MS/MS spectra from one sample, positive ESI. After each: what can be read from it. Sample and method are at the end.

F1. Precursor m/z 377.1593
225.1270 <15%> (C16H17O+),
239.1069 <14%> (C16H15O2+),
253.1228 <18%> (C17H17O2+),
267.1380 <13%> (C18H19O2+),
271.1331 <16%> (C17H19O3+),
281.1176 <13%> (C18H17O3+ (loss of C2H8O4)),
295.1331 <15%> (C19H19O3+ (loss of CH6O4)),
299.1284 <20%> (C18H19O4+ (loss of C2H6O3)),
313.1441 <21%> (C19H21O4+ (loss of CH2O2 + H2O)),
317.1387 <15%> (C18H21O5+ (loss of C2H4O2)),
331.1563 <15%>,
341.1390 <40%> (C20H21O5+ (loss of 2 H2O)),
359.1501 <53%> (C20H23O6+ (loss of H2O)),
377.1604 <100%> (C20H25O7+ (precursor))
The ion is C20H25O7+. Observed at 269 s.

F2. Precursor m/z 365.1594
213.1273 <21%> (C15H17O+),
227.1067 <20%> (C15H15O2+),
241.1223 <34%> (C16H17O2+),
255.1381 <24%> (C17H19O2+),
259.1334 <23%> (C16H19O3+),
283.1333 <30%> (C18H19O3+ (loss of CH6O4)),
287.1285 <20%> (C17H19O4+ (loss of C2H6O3)),
301.1438 <47%> (C18H21O4+ (loss of CH2O2 + H2O)),
319.1548 <25%> (C18H23O5+ (loss of CH2O2)),
329.1389 <40%> (C19H21O5+ (loss of 2 H2O)),
347.1114 <18%>,
347.1500 <72%> (C19H23O6+ (loss of H2O)),
348.1460 <18%>,
365.1597 <100%> (C19H25O7+ (precursor))
The ion is C19H25O7+. Observed at 269 s.

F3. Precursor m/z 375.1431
173.0957 <7%> (C12H13O+),
223.1118 <8%> (C16H15O+),
241.1224 <9%> (C16H17O2+),
251.1077 <7%> (C17H15O2+),
269.1169 <11%> (C17H17O3+),
283.1331 <7%> (C18H19O3+ (loss of C2H4O4)),
311.1280 <14%> (C19H19O4+ (loss of CH2O2 + H2O)),
311.1641 <8%>,
329.1388 <14%> (C19H21O5+ (loss of CH2O2)),
339.1224 <10%> (C20H19O5+ (loss of 2 H2O)),
339.1566 <9%>,
357.1331 <24%> (C20H21O6+ (loss of H2O)),
357.1790 <11%>,
375.1437 <100%> (C20H23O7+ (precursor))
The ion is C20H23O7+. Observed at 269 s.

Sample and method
Source given for the study: environmental samples
Mass spectrometer: Q Exactive
Preparation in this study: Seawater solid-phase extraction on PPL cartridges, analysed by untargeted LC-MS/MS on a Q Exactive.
Material: coastal sea water DOM
Extract: PPL solid-phase extraction
Data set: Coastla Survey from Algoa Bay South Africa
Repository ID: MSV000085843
